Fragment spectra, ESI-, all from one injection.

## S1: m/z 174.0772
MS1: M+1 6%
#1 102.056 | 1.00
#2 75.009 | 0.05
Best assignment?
Likely formula C7H13NO4 ([M-H]-, ion C7H12NO4-). Class: Carboxylic acids and derivatives. Estimated probability 0.98. Observed at 18.4 min. Energy setting: 37.
Annotated peaks: m/z 75.009 C2H3O3- (loss of C5H9NO); m/z 102.056 C4H8NO2- (loss of C3H4O2)

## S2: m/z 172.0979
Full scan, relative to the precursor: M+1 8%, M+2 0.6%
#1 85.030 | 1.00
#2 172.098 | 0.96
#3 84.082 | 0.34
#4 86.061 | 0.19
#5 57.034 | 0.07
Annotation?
Likely formula C8H15NO3 ([M-H]-, ion C8H14NO3-). Estimated probability 0.99. Observed at 18.8 min. Energy setting: 37.
Candidates for C8H15NO3 [M-H]-, with the chance of each: CC(C)(C(=O)O)N1CCOCC1, p=33%; not listed, p=67%
Annotated peaks: m/z 57.034 C3H5O-; m/z 84.082 C5H10N- (loss of C3H4O3); m/z 85.030 C4H5O2- (loss of C4H9NO); m/z 86.061 C4H8NO- (loss of C4H6O2); m/z 172.098 C8H14NO3- (precursor)

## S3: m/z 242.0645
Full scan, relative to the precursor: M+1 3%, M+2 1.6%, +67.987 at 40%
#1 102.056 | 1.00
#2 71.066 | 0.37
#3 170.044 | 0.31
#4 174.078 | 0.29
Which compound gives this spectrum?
Likely formula C7H13NO4 ([M-H+HCOONa]-, ion C8H13NNaO6-). Class: Carboxylic acids and derivatives. Another ion of the same compound would help confirm this. Estimated probability 0.92. Observed at 18.9 min. Energy setting: 37.
Annotated peaks: m/z 102.056 C4H8NO2-; m/z 170.044 C5H9NNaO4- (loss of C3H4O2); m/z 174.078 C7H12NO4- (loss of CHNaO2)

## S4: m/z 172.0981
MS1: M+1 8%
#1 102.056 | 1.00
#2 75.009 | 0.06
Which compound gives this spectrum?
Likely formula C8H15NO3 ([M-H]-, ion C8H14NO3-). Class: Carboxylic acids and derivatives. Estimated probability 0.98. Observed at 18.8 min. Energy setting: 37.
Annotated peaks: m/z 75.009 C2H3O3- (loss of C6H11N); m/z 102.056 C4H8NO2- (loss of C4H6O)

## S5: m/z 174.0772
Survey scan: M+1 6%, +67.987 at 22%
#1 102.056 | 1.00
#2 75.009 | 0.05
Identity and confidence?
Likely formula C7H13NO4 ([M-H]-, ion C7H12NO4-). Class: Carboxylic acids and derivatives. Estimated probability 0.98. Observed at 19.2 min. Energy setting: 37.
Annotated peaks: m/z 75.009 C2H3O3- (loss of C5H9NO); m/z 102.056 C4H8NO2- (loss of C3H4O2)

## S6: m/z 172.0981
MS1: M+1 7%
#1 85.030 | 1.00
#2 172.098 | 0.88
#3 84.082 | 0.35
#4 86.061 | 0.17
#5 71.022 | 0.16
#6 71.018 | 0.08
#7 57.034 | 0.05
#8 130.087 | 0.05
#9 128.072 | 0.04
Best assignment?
Likely formula C8H15NO3 ([M-H]-, ion C8H14NO3-). Estimated probability 0.98. Observed at 19.2 min. Energy setting: 37.
Candidates for C8H15NO3 [M-H]-, with the chance of each: CC(C)(C(=O)O)N1CCOCC1, p=32%; not listed, p=68%
Annotated peaks: m/z 57.034 C3H5O-; m/z 84.082 C5H10N- (loss of C3H4O3); m/z 85.030 C4H5O2- (loss of C4H9NO); m/z 86.061 C4H8NO- (loss of C4H6O2); m/z 128.072 C6H10NO2- (loss of C2H4O); m/z 130.087 C6H12NO2- (loss of C2H2O); m/z 172.098 C8H14NO3- (precursor)

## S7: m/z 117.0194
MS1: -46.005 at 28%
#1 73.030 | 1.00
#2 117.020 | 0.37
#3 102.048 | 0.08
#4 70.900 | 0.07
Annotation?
Ion formula C4H5O4-; adduct and structure open. Estimated probability 1.00. Observed at 18.4 min. Energy setting: 37.
Annotated peaks: m/z 73.030 C3H5O2- (loss of CO2); m/z 117.020 C4H5O4- (precursor)

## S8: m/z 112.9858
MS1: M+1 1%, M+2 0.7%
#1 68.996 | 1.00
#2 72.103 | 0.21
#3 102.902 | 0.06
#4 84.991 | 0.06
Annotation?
Ion formula C2F3O2-; adduct and structure open. Class: Carboxylic acids and derivatives. May be an in-source fragment. Estimated probability 1.00. Observed at 18.2 min. Energy setting: 37.
Annotated peaks: m/z 68.996 CF3- (loss of CO2); m/z 84.991 CF3O- (loss of CO)

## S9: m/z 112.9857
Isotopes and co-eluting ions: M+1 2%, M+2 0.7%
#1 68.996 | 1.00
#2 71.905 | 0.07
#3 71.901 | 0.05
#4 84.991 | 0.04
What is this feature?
Ion formula C2F3O2-; adduct and structure open. May be an in-source fragment. Estimated probability 0.99. Observed at 19.0 min. Energy setting: 37.
Annotated peaks: m/z 68.996 CF3- (loss of CO2); m/z 84.991 CF3O- (loss of CO)

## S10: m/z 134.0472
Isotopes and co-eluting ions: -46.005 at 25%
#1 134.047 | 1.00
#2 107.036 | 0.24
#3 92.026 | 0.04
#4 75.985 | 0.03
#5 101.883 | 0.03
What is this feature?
Ion formula C5H4N5-; adduct and structure open. Estimated probability 1.00. Observed at 19.1 min. Energy setting: 37.
Annotated peaks: m/z 92.026 C4H2N3- (loss of CH2N2); m/z 107.036 C4H3N4- (loss of HCN); m/z 134.047 C5H4N5- (precursor)

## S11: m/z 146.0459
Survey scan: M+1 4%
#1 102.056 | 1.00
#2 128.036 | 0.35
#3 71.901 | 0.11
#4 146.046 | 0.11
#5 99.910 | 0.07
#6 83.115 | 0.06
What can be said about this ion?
Likely formula C5H9NO4 ([M-H]-, ion C5H8NO4-). Estimated probability 0.97. Observed at 19.4 min. Energy setting: 37.
Candidates for C5H9NO4 [M-H]-, with the chance of each: glutamic acid, NC(CCC(=O)O)C(=O)O, p=16%; threo-beta-Methylaspartic acid, CC(C(=O)O)C(N)C(=O)O, p=6%; not listed, p=78%
Annotated peaks: m/z 102.056 C4H8NO2- (loss of CO2); m/z 128.036 C5H6NO3- (loss of H2O); m/z 146.046 C5H8NO4- (precursor)

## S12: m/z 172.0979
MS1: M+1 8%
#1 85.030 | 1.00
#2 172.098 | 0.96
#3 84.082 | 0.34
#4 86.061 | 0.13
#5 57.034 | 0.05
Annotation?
Likely formula C8H15NO3 ([M-H]-, ion C8H14NO3-). Estimated probability 0.99. Observed at 18.4 min. Energy setting: 37.
Candidates for C8H15NO3 [M-H]-, with the chance of each: CC(C)(C(=O)O)N1CCOCC1, p=33%; not listed, p=67%
Annotated peaks: m/z 57.034 C3H5O-; m/z 84.082 C5H10N- (loss of C3H4O3); m/z 85.030 C4H5O2- (loss of C4H9NO); m/z 86.061 C4H8NO- (loss of C4H6O2); m/z 172.098 C8H14NO3- (precursor)

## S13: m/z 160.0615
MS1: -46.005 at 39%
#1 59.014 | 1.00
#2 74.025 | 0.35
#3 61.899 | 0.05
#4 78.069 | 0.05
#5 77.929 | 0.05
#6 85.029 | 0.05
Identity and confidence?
Ion formula C6H10NO4-; adduct and structure open. Estimated probability 1.00. Observed at 18.6 min. Energy setting: 37.
Annotated peaks: m/z 59.014 C2H3O2-; m/z 74.025 C2H4NO2- (loss of C4H6O2); m/z 85.029 C4H5O2- (loss of C2H5NO2)

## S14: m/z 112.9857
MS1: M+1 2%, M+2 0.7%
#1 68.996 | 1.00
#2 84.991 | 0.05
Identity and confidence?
Likely formula C2HF3O2 ([M-H]-, ion C2F3O2-). Class: Carboxylic acids and derivatives. Estimated probability 0.99. Observed at 19.4 min. Energy setting: 37.
Candidates for C2HF3O2 [M-H]-, with the chance of each: Trifluoroacetic acid, O=C(O)C(F)(F)F, p=49%; 2,2-difluoro-2-hydroxyacetyl fluoride, O=C(F)C(O)(F)F, p=14%; fluoro 2,2-difluoroacetate, O=C(OF)C(F)F, p=3%; not listed, p=34%
Annotated peaks: m/z 68.996 CF3- (loss of CO2); m/z 84.991 CF3O- (loss of CO)

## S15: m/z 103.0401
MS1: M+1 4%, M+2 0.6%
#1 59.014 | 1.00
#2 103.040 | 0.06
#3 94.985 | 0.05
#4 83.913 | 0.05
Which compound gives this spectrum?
Ion formula C4H7O3-; adduct and structure open. Estimated probability 1.00. Observed at 19.1 min. Energy setting: 37.
Annotated peaks: m/z 59.014 C2H3O2- (loss of C2H4O); m/z 103.040 C4H7O3- (precursor)

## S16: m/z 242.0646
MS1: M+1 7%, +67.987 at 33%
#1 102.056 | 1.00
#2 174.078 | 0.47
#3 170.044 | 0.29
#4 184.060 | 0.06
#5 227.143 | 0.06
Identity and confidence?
Likely formula C7H13NO4 ([M-H+HCOONa]-, ion C8H13NNaO6-). Class: Carboxylic acids and derivatives. Another ion of the same compound would help confirm this. Estimated probability 0.92. Observed at 19.3 min. Energy setting: 37.
Annotated peaks: m/z 102.056 C4H8NO2-; m/z 170.044 C5H9NNaO4- (loss of C3H4O2); m/z 174.078 C7H12NO4- (loss of CHNaO2); m/z 184.060 C6H11NNaO4- (loss of C2H2O2)

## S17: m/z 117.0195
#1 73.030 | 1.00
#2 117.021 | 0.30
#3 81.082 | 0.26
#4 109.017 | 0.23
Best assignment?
Likely formula C4H6O4 ([M-H]-, ion C4H5O4-). Estimated probability 0.94. Observed at 19.3 min. Energy setting: 37.
Candidates for C4H6O4 [M-H]-, with the chance of each: Succinic acid, O=C(O)CCC(=O)O, p=36%; CC(O)C(=O)C(=O)O, p=6%; Methylmalonic acid, CC(C(=O)O)C(=O)O, p=5%; not listed, p=53%
Annotated peaks: m/z 73.030 C3H5O2- (loss of CO2)

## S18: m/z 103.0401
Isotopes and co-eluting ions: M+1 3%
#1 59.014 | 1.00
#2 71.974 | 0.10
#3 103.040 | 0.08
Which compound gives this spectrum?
Ion formula C4H7O3-; adduct and structure open. Estimated probability 1.00. Observed at 18.7 min. Energy setting: 37.
Annotated peaks: m/z 59.014 C2H3O2- (loss of C2H4O); m/z 103.040 C4H7O3- (precursor)

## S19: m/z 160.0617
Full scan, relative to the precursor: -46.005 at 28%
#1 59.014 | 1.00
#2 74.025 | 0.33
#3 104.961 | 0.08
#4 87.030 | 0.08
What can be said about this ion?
Ion formula C6H10NO4-; adduct and structure open. Estimated probability 0.99. Observed at 19.1 min. Energy setting: 37.
Annotated peaks: m/z 59.014 C2H3O2-; m/z 74.025 C2H4NO2- (loss of C4H6O2)

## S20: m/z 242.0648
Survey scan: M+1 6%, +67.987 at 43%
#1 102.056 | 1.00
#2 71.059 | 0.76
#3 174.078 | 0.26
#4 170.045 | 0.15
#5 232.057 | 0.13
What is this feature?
Likely formula C7H13NO4 ([M-H+HCOONa]-, ion C8H13NNaO6-). Class: Carboxylic acids and derivatives. Another ion of the same compound would help confirm this. Estimated probability 0.92. Observed at 18.5 min. Energy setting: 37.
Annotated peaks: m/z 102.056 C4H8NO2-; m/z 174.078 C7H12NO4- (loss of CHNaO2)

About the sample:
Source: Mus musculus
Instrument: Thermo Q Exactive Plus Orbitrap
Preparation in this study: Hepatocytes extracted on dry ice with 80:20 methanol:water, dried, reconstituted in acetonitrile:methanol:water; mixed mode HILICpak VT50 2D column, Q Exactive Plus, negative ESI, full MS 65-975 m/z.
Run details: treatment: 5 mM glutamine resupply after glutamine-free medium; genotype: wild type; material: primary hepatocytes; time: 60 min after glutamine; chromatography: Other; HILICpak VT50 2D column (150 mm x 2.0 mm, 5 µm particle size, Shodex, Japan)
Study: GLS2KO vs WT mouse hepatocytes
